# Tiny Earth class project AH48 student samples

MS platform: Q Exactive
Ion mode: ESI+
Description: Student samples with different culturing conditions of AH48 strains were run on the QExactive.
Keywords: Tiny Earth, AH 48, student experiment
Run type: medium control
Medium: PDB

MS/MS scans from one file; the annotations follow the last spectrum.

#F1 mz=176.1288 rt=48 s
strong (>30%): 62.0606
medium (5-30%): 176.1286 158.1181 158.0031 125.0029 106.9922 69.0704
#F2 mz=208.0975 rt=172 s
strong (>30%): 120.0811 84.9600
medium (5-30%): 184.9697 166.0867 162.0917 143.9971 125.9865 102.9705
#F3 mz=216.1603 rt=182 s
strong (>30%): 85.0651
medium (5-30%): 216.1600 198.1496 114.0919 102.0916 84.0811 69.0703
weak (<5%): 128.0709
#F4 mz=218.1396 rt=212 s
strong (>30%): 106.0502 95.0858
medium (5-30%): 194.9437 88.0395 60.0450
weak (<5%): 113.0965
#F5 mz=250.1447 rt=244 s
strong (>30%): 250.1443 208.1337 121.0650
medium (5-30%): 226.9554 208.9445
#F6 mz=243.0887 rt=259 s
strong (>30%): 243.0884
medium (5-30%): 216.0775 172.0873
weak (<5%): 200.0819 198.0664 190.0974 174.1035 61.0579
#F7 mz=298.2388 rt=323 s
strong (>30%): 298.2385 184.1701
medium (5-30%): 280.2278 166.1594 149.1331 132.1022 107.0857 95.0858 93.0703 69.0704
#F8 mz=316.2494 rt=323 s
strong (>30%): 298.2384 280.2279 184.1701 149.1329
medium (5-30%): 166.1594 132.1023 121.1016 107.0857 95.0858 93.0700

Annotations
F1 (176.1288): Likely formula C8H17NO3 ([M+H]+, ion C8H18NO3+). Likely class: Organonitrogen compounds.
Peak assignments: 62.0606 C2H8NO+ (C6H10O2 lost); 69.0704 C5H9+ (C3H9NO3 lost); 158.1181 C8H16NO2+ (H2O lost); 176.1286 C8H18NO3+ (precursor)
F2 (208.0975): C11H13NO3, seen as [M+H]+; assigned to N-acetylphenylalanine, CC(=O)NC(Cc1ccccc1)C(=O)O. Likely class: Carboxylic acids and derivatives.
Peak assignments: 120.0811 C8H10N+ phenylalanine immonium; 162.0917 C10H12NO+ (CH2O2 lost); 166.0867 C9H12NO2+ (C2H2O lost)
Candidates for C11H13NO3 [M+H]+, with the chance of each: 0.93 N-acetylphenylalanine, CC(=O)NC(Cc1ccccc1)C(=O)O; 0.07 other
F3 (216.1603): Likely formula C11H21NO3 ([M+H]+, ion C11H22NO3+).
Peak assignments: 69.0703 C5H9+ (C6H13NO3 lost); 84.0811 C5H10N+ (C6H12O3 lost); 85.0651 C5H9O+ (C6H13NO2 lost); 102.0916 C5H12NO+ (C6H10O2 lost); 114.0919 C6H12NO+ (C5H10O2 lost); 128.0709 C6H10NO2+ (C5H12O lost); 198.1496 C11H20NO2+ (H2O lost); 216.1600 C11H22NO3+ (precursor)
F4 (218.1396): Composition C10H20NO4+; not identified further. Likely class: Carboxylic acids and derivatives.
Peak assignments: 60.0450 C2H6NO+ (C8H14O3 lost); 88.0395 C3H6NO2+ (C7H14O2 lost); 95.0858 C7H11+ (C3H9NO4 lost); 106.0502 C3H8NO3+ (C7H12O lost); 113.0965 C7H13O+ (C3H7NO3 lost)
F5 (250.1447): Composition C14H20NO3+; not identified further.
Peak assignments: 121.0650 C8H9O+ (C6H11NO2 lost); 208.1337 C12H18NO2+ (C2H2O lost); 250.1443 C14H20NO3+ (precursor)
F6 (243.0887): [M+H]+, C12H10N4O2, Cc1cc2nc3[nH]c(=O)[nH]c(=O)c3nc2cc1C, lumichrome [level 2]. Compound class: Organoheterocyclic compounds / Pteridines and derivatives.
Peak assignments: 172.0873 C10H10N3+ (C2HNO2 lost); 198.0664 C11H8N3O+ (CH3NO lost); 200.0819 C11H10N3O+ (HNCO lost); 216.0775 C11H10N3O2+ (HCN lost); 243.0884 C12H11N4O2+ (precursor)
F7 (298.2388): Composition C17H32NO3+; not identified further. Possibly an in-source product of F8.
Peak assignments: 69.0704 C5H9+; 93.0703 C7H9+; 95.0858 C7H11+; 107.0857 C8H11+ (C9H21NO3 lost); 132.1022 C6H14NO2+ (C11H18O lost); 149.1331 C11H17+ (C6H15NO3 lost); 166.1594 C11H20N+ (C6H12O3 lost); 184.1701 C11H22NO+ (C6H10O2 lost); 280.2278 C17H30NO2+ (H2O lost); 298.2385 C17H32NO3+ (precursor)
F8 (316.2494): Composition C17H34NO4+; not identified further.
Peak assignments: 93.0700 C7H9+; 95.0858 C7H11+; 107.0857 C8H11+; 121.1016 C9H13+ (C8H21NO4 lost); 132.1023 C6H14NO2+ (C11H20O2 lost); 149.1329 C11H17+ (C6H17NO4 lost); 166.1594 C11H20N+ (C6H14O4 lost); 184.1701 C11H22NO+ (C6H12O3 lost); 280.2279 C17H30NO2+ (2 H2O lost); 298.2384 C17H32NO3+ (H2O lost)
